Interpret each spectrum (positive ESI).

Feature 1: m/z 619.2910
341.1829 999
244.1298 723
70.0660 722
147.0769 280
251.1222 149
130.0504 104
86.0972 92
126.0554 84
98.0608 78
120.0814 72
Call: Likely formula C29H42N6O7S ([M+H]+, ion C29H43N6O7S+). Retention time: 4.1 min.
Chance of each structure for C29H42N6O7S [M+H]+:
  0.23 CSCCC(N)C(=O)NC(Cc1ccccc1)C(=O)N1CCCC1C(=O)N1CCCC1C(=O)NC(CCC(N)=O)C(=O)O (in silico)
  0.77 none of these

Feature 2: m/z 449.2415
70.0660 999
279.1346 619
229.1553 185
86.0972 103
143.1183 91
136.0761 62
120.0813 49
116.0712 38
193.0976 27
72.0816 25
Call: Likely formula C22H32N4O6 ([M+H]+, ion C22H33N4O6+). Likely class: Polypeptides. Retention time: 4.1 min.
Chance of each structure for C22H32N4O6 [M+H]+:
  0.09 CCC(C)C(NC(=O)CN)C(=O)N1CCCC1C(=O)NC(Cc1ccc(O)cc1)C(=O)O (in silico)
  0.03 CC(C)CC(NC(=O)CN)C(=O)N1CCCC1C(=O)NC(Cc1ccc(O)cc1)C(=O)O (in silico)
  0.88 none of these

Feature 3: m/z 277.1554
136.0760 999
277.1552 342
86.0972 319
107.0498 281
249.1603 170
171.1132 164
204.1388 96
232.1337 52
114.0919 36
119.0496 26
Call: Cyclo(Tyr-Leu), C15H20N2O3, [M+H]+, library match (level 2). SMILES CC(C)CC1NC(=O)C(Cc2ccc(O)cc2)NC1=O Regioisomers cannot be ruled out by MS2. Class: Carboxylic acids and derivatives. Retention time: 4.1 min.

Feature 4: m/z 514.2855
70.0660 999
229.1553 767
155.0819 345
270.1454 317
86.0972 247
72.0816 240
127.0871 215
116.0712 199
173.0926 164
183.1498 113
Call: Ion formula C23H40N5O8+; adduct and structure open. Retention time: 4.2 min.

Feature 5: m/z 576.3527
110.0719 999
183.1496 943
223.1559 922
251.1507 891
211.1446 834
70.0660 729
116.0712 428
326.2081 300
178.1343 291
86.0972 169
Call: Likely formula C28H45N7O6 ([M+H]+, ion C28H46N7O6+). Likely class: Polypeptides. Retention time: 4.2 min.
Chance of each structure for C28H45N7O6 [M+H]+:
  0.30 CC(C)CC(NC(=O)C1CCCN1C(=O)C(CC(C)C)NC(=O)C(N)Cc1cnc[nH]1)C(=O)N1CCCC1C(=O)O
  0.04 CC(C)CC(N)C(=O)NC(Cc1cnc[nH]1)C(=O)N1CCCC1C(=O)NC(CC(C)C)C(=O)N1CCCC1C(=O)O (in silico)
  0.66 none of these

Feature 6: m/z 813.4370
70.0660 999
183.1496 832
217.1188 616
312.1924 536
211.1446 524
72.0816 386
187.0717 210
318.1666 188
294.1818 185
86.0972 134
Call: Likely formula C36H60N8O13 ([M+H]+, ion C36H61N8O13+). Likely class: Polypeptides. Retention time: 4.2 min.

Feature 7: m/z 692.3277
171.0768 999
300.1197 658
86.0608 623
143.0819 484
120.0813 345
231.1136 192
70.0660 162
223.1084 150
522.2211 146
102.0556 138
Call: Likely formula C31H45N7O11 ([M+H]+, ion C31H46N7O11+). Retention time: 4.2 min.

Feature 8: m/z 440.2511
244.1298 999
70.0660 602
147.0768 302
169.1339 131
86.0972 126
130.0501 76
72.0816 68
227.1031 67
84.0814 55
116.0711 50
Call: Likely formula C20H33N5O6 ([M+H]+, ion C20H34N5O6+). Likely class: Polypeptides. Retention time: 4.2 min.
Chance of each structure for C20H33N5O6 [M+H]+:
  0.22 CC(C)C(NC(=O)C1CCCN1)C(=O)N1CCCC1C(=O)NC(CCC(N)=O)C(=O)O (in silico)
  0.78 none of these

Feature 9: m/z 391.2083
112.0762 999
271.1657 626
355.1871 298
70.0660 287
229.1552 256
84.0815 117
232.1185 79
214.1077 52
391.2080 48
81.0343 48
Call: Likely formula C17H30N2O8 ([M+H]+, ion C17H31N2O8+). Retention time: 4.2 min.

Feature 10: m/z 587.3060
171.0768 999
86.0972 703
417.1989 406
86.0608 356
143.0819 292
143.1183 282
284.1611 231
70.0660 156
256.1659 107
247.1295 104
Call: Likely formula C25H42N6O10 ([M+H]+, ion C25H43N6O10+). Likely class: Carboxylic acids and derivatives. Retention time: 4.3 min.
Chance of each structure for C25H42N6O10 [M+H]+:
  0.10 CCC(C)C(NC(=O)CNC(=O)C1CC(O)CN1C(=O)C(NC(=O)CN)C(C)CC)C(=O)NC(CC(=O)O)C(=O)O (in silico)
  0.90 none of these

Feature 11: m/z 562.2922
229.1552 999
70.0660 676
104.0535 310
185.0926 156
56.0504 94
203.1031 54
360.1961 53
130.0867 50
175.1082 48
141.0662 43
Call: Likely formula C24H43N5O8S ([M+H]+, ion C24H44N5O8S+). Retention time: 4.3 min.
Chance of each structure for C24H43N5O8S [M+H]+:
  0.07 CSCCC(NC(=O)C(NC(=O)C(N)C(C)O)C(C)O)C(=O)N1CCCC1C(=O)NC(CC(C)C)C(=O)O (in silico)
  0.05 CCC(C)C(NC(=O)C1CCCN1C(=O)C(CCSC)NC(=O)C(NC(=O)C(N)C(C)O)C(C)O)C(=O)O (in silico)
  0.88 none of these

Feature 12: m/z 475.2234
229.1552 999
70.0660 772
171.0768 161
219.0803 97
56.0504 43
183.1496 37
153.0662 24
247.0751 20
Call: Ion formula C20H35N4O7S+; adduct and structure open. Retention time: 4.3 min.

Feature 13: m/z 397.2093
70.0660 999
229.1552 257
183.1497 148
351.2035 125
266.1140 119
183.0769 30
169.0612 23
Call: Likely formula C18H28N4O6 ([M+H]+, ion C18H29N4O6+). Likely class: Polypeptides. Retention time: 4.3 min.
Chance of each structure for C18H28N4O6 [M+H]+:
  0.11 CCC(C)C(NC(=O)C1CCCN1C(=O)CNC(=O)C1CCC(=O)N1)C(=O)O (in silico)
  0.03 CC(C)CC(NC(=O)C1CCCN1C(=O)CNC(=O)C1CCC(=O)N1)C(=O)O (in silico)
  0.86 none of these

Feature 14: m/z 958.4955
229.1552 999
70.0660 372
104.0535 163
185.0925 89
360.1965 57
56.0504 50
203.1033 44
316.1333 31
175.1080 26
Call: Unknown. Retention time: 4.3 min.

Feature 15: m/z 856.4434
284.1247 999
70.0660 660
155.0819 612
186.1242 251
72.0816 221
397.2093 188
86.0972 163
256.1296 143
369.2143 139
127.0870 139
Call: Ion formula C37H62N9O14+; adduct and structure open. Likely class: Carboxylic acids and derivatives. Retention time: 4.3 min.

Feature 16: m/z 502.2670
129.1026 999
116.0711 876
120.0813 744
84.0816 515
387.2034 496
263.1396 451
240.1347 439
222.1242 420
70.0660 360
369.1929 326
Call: Likely formula C25H35N5O6 ([M+H]+, ion C25H36N5O6+). Retention time: 4.3 min.
Chance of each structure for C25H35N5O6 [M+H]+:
  0.20 NCCCCC(NC(=O)C1CCC(=O)N1)C(=O)NC(Cc1ccccc1)C(=O)N1CCCC1C(=O)O (in silico)
  0.80 none of these

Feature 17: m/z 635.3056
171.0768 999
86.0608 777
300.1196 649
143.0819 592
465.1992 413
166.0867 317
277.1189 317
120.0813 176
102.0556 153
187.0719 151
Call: Likely formula C29H42N6O10 ([M+H]+, ion C29H43N6O10+). Likely class: Carboxylic acids and derivatives. Retention time: 4.4 min.
Chance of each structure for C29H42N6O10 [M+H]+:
  0.13 CCC(C)C(NC(=O)CN)C(=O)N1CC(O)CC1C(=O)NCC(=O)NC(CCC(=O)O)C(=O)NC(Cc1ccccc1)C(=O)O (in silico)
  0.06 CC(C)CC(NC(=O)CN)C(=O)N1CC(O)CC1C(=O)NCC(=O)NC(CCC(=O)O)C(=O)NC(Cc1ccccc1)C(=O)O (in silico)
  0.81 none of these

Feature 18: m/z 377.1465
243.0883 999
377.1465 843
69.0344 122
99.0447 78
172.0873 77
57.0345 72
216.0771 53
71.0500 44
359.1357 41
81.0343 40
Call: C17H20N4O6, seen as [M+H]+. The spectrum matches Riboflavin, Cc1cc2nc3c(=O)[nH]c(=O)nc-3n(CC(O)C(O)C(O)CO)c2cc1C (MSI level 2). (Organoheterocyclic compounds > Pteridines and derivatives). Retention time: 4.4 min.

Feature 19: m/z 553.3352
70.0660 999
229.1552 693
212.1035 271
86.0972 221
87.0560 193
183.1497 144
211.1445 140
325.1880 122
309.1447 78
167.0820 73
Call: Likely formula C26H44N6O7 ([M+H]+, ion C26H45N6O7+). Retention time: 4.4 min.

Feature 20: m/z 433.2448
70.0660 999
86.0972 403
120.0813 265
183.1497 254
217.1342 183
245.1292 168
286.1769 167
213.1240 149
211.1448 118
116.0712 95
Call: Likely formula C22H32N4O5 ([M+H]+, ion C22H33N4O5+). Likely class: Polypeptides. Retention time: 4.4 min.
Chance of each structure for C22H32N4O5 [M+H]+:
  0.13 CCC(C)C(N)C(=O)N1CCCC1C(=O)NC(Cc1ccccc1)C(=O)NCC(=O)O (in silico)
  0.07 CC(C)CC(N)C(=O)N1CCCC1C(=O)NC(Cc1ccccc1)C(=O)NCC(=O)O (in silico)
  0.80 none of these

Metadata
Organism or sample type: Bacteroides vulgatus
Instrument: Q Exactive
Preparation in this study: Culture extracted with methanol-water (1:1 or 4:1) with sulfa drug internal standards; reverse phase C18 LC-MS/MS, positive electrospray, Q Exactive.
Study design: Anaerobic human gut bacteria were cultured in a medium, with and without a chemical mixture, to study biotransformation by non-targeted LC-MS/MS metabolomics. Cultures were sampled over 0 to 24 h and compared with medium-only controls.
Sample metadata: strain: ATCC 8482; method: C18 reverse phase, positive ESI, Q Exactive; time: 24 h; treatment: chemical mixture added; extract: methanol-water 4:1
Project: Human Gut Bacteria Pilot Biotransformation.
Tags: biotransformation, hamburger
Repository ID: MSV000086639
